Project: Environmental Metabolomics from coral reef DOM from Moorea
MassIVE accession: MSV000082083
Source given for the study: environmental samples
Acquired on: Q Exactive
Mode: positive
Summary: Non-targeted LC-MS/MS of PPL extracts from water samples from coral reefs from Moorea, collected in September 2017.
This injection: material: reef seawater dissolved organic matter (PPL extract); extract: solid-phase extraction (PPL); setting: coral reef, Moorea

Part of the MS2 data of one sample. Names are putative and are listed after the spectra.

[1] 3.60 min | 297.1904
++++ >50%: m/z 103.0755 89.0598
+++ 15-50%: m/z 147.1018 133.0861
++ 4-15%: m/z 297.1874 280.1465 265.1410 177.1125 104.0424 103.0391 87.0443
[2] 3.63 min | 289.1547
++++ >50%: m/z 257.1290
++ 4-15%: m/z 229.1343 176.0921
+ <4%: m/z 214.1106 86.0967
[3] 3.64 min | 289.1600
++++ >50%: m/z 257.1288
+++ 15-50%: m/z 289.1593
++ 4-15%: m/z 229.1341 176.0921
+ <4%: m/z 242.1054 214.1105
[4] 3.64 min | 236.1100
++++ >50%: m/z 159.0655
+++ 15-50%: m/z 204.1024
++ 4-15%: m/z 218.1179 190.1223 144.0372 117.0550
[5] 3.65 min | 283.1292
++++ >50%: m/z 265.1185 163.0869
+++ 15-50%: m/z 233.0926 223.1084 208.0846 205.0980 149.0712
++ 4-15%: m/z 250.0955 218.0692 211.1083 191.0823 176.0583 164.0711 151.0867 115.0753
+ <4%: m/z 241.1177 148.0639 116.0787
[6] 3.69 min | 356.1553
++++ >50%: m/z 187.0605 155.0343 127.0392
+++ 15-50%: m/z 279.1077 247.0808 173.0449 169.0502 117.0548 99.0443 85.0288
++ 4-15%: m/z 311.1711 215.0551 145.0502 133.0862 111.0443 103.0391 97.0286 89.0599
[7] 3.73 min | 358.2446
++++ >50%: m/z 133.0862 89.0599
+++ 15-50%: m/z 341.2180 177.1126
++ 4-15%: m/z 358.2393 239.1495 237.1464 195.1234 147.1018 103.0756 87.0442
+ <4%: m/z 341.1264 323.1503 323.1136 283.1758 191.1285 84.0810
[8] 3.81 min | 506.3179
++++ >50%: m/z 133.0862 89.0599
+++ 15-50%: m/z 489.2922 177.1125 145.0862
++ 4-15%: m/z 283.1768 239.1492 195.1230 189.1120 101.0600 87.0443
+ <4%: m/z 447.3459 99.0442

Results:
1 (297.1904): Likely formula C13H28O7 ([M+H]+, ion C13H29O7+).
Fragment ions: 87.0443 = C4H7O2+; 89.0598 = C4H9O2+; 103.0391 = C4H7O3+ loss of C9H22O4; 103.0755 = C5H11O2+ loss of C8H18O5; 133.0861 = C6H13O3+ loss of C7H16O4; 147.1018 = C7H15O3+ loss of C6H14O4; 177.1125 = C8H17O4+ loss of C5H12O3
Candidates for C13H28O7 [M+H]+, with the chance of each: hexaethylene glycol monomethyl ether, COCCOCCOCCOCCOCCOCCO 0.46; other 0.54
2 (289.1547): Not annotated.
3 (289.1600): Unknown.
4 (236.1100): No confident match or formula.
5 (283.1292): Likely formula C13H18N2O5 ([M+H]+, ion C13H19N2O5+).
Fragment ions: 115.0753 = C6H11O2+ loss of C7H8N2O3; 149.0712 = C8H9N2O+ loss of C5H10O4; 151.0867 = C8H11N2O+ loss of C5H8O4; 163.0869 = C9H11N2O+ loss of C4H8O4; 164.0711 = C9H10NO2+ loss of C4H9NO3; 191.0823 = C10H11N2O2+ loss of C3H8O3; 205.0980 = C11H13N2O2+ loss of C2H6O3; 208.0846 = C10H12N2O3+•; 211.1083 = C10H15N2O3+ loss of C3H4O2; 223.1084 = C11H15N2O3+ loss of C2H4O2; 233.0926 = C12H13N2O3+ loss of CH6O2; 265.1185 = C13H17N2O4+ loss of H2O
6 (356.1553): Likely formula C13H22O10 ([M+NH4]+, ion C13H26NO10+).
Fragment ions: 85.0288 = C4H5O2+; 89.0599 = C4H9O2+; 97.0286 = C5H5O2+; 99.0443 = C5H7O2+; 103.0391 = C4H7O3+; 111.0443 = C6H7O2+; 117.0548 = C5H9O3+; 127.0392 = C6H7O3+; 133.0862 = C6H13O3+; 145.0502 = C6H9O4+; 155.0343 = C7H7O4+; 169.0502 = C8H9O4+ loss of C5H17NO6; 173.0449 = C7H9O5+ loss of C6H17NO5; 187.0605 = C8H11O5+ loss of C5H15NO5; 247.0808 = C10H15O7+ loss of C3H11NO3; 279.1077 = C11H19O8+ loss of C2H7NO2
7 (358.2446): Likely formula C15H32O8 ([M+NH4]+, ion C15H36NO8+). Likely class: Organooxygen compounds.
Fragment ions: 87.0442 = C4H7O2+; 89.0599 = C4H9O2+; 103.0756 = C5H11O2+; 133.0862 = C6H13O3+; 147.1018 = C7H15O3+; 177.1126 = C8H17O4+ loss of C7H19NO4; 195.1234 = C8H19O5+ loss of C7H17NO3; 239.1495 = C10H23O6+ loss of C5H13NO2; 341.2180 = C15H33O8+ loss of NH3
Candidates for C15H32O8 [M+NH4]+, with the chance of each: COCCOCCOCCOCCOCCOCCOCCO 0.08; OCCCOCCOCCOCCOCCOCCOCCO 0.05; other 0.87
8 (506.3179): Likely formula C21H44O12 ([M+NH4]+, ion C21H48NO12+).
Fragment ions: 87.0443 = C4H7O2+; 89.0599 = C4H9O2+; 101.0600 = C5H9O2+; 133.0862 = C6H13O3+; 145.0862 = C7H13O3+; 177.1125 = C8H17O4+; 189.1120 = C9H17O4+; 195.1230 = C8H19O5+; 239.1492 = C10H23O6+; 489.2922 = C21H45O12+ loss of NH3
Candidates for C21H44O12 [M+NH4]+, with the chance of each: OCCOCCOCCOCCOCCOCC(O)COCCOCCOCCOCCO (in silico) 0.06; OCCOCCOCCOCCOCCOCCOCC(O)COCCOCCOCCO (in silico) 0.06; other 0.88
